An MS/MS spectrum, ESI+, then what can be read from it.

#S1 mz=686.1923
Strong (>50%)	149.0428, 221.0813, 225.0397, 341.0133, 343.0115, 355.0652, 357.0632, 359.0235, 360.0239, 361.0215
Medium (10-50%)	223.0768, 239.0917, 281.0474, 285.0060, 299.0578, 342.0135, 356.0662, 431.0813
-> Formula only (level 4): ion C21H40N3O20S+; adduct uncertain. tR 3683 s.
Assigned peaks: m/z 221.0813 C12H13O4+; m/z 223.0768 C10H13N3OS+•; m/z 225.0397 C10H9O6+; m/z 239.0917 C12H15O5+; m/z 299.0578 C13H15O6S+; m/z 431.0813 C9H23N2O15S+

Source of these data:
Species: Homo sapiens
Instrument: LTQ Orbitrap Velos
Study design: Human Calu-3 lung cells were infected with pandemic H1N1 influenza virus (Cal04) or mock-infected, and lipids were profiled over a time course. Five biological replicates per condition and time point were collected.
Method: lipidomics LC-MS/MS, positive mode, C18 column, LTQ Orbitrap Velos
Strain: Calu-3
Treatment: pandemic H1N1 influenza virus (Cal04)
Material: cultured lung cells, lipid extract
Time: 7 h
Extract: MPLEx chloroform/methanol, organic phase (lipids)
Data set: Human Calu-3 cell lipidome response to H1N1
Tags: omics, lipidomics, H7N9
